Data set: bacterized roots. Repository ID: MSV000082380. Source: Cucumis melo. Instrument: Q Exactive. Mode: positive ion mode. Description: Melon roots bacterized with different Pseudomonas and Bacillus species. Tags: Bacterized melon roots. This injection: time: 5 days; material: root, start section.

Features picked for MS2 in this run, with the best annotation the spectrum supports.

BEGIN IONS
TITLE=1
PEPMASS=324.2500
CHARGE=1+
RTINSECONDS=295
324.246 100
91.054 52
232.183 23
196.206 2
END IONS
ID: No confident match or formula.

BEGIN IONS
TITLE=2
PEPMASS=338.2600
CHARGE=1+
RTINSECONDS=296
338.261 100 C21H37ClN+ (precursor)
91.054 78 C7H7+
136.112 71 C9H14N+
302.284 16 C21H36N+ loss of HCl
246.199 10 C14H29ClN+ loss of C7H8
97.101 8 C7H13+
210.223 6 C14H28N+ loss of C7H9Cl
111.117 5 C8H15+
83.086 5 C6H11+
134.097 3
END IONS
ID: Composition C21H37ClN+; not identified further. Likely class: Benzene and substituted derivatives. (p = 1.00)

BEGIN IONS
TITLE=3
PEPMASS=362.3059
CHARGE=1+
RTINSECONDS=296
362.306 100 C23H40NO2+ (precursor)
91.054 46 C7H7+
227.201 28 C14H27O2+ loss of C9H13N
136.112 25 C9H14N+
84.081 10 C5H10N+
254.249 7 C16H32NO+ loss of C7H8O
270.243 6 C16H32NO2+ loss of C7H8
95.086 6 C7H11+
83.086 5 C6H11+
97.101 5 C7H13+
87.044 4 C4H7O2+
109.101 4 C8H13+
252.232 4 C16H30NO+ loss of C7H10O
211.206 3 C14H27O+ loss of C9H13NO
107.085 2 C8H11+
81.070 2
93.070 2
209.191 2
121.101 1
227.222 1
111.117 1
79.054 1
END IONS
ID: Composition C23H40NO2+; not identified further. Likely class: Benzene and substituted derivatives. (p = 1.00)

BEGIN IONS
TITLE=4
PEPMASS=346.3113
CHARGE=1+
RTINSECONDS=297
346.311 100 C23H40NO+ (precursor)
91.054 44 C7H7+
254.248 26 C16H32NO+ loss of C7H8
211.206 7 C14H27O+ loss of C9H13N
141.128 4 C9H17O+
81.070 2 C6H9+
136.112 1
123.117 1
END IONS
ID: Composition C23H40NO+; not identified further. (p = 1.00)

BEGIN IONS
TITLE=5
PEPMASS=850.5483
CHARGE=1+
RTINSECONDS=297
573.488 100 C37H65O4+
81.070 19 C6H9+
95.086 16 C7H11+
93.070 11 C7H9+
79.055 11 C6H7+
121.101 9 C9H13+
85.101 8 C6H13+
109.101 7 C8H13+
107.086 7 C8H11+
91.054 4
105.070 3
135.117 3
83.086 3
131.086 3
123.117 2
END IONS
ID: phosphatidylinositol; PI 34:3; C43H77O13P; [M+NH4]+.

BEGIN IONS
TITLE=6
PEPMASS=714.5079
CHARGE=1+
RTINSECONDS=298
573.488 100 C37H65O4+ loss of C2H8NO4P
95.086 19 C7H11+
81.070 16 C6H9+
93.070 12 C7H9+
109.101 10 C8H13+
121.101 10 C9H13+
107.086 7 C8H11+
79.055 7 C6H7+
83.086 7 C6H11+
85.101 6 C6H13+
135.117 5 C10H15+
304.263 4 C20H34NO+
105.070 4 C8H9+
119.086 4 C9H11+
97.101 4
313.273 4
123.117 3
133.102 3
91.054 3
149.132 3
131.086 2
239.237 2
END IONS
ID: PE 34:3, C39H72NO8P, [M+H]+; phosphatidylethanolamine by its class-specific fragments. Only the total of carbons and double bonds is known.

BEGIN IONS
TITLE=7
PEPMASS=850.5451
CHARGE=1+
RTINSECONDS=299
573.489 100 C37H65O4+
95.086 22 C7H11+
81.070 15 C6H9+
109.101 13 C8H13+
93.070 12 C7H9+
121.102 11 C9H13+
85.101 8 C6H13+
79.055 8 C6H7+
97.101 6 C7H13+
83.086 6 C6H11+
123.117 5 C9H15+
184.074 3
107.086 3
91.054 3
135.117 3
119.086 3
313.273 3
133.101 2
105.070 2
END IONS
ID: Level 3: PI 34:3 | C43H77O13P | [M+NH4]+.

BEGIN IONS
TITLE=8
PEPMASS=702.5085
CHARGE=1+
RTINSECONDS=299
573.488 100 C37H65O4+ loss of CH8NO4P
95.086 18 C7H11+
81.070 18 C6H9+
93.070 12 C7H9+
109.101 11 C8H13+
79.055 10 C6H7+
169.026 9 C4H10O5P+
121.101 8 C9H13+
83.086 7 C6H11+
107.086 7 C8H11+
135.117 6 C10H15+
85.102 5 C6H13+
91.055 5 C7H7+
113.000 4 CH6O4P+
123.117 4 C9H15+
261.221 4
119.086 3
313.274 3
105.070 3
239.237 3
161.133 3
END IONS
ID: Composition C38H73NO8P+; not identified further. (p = 0.99)
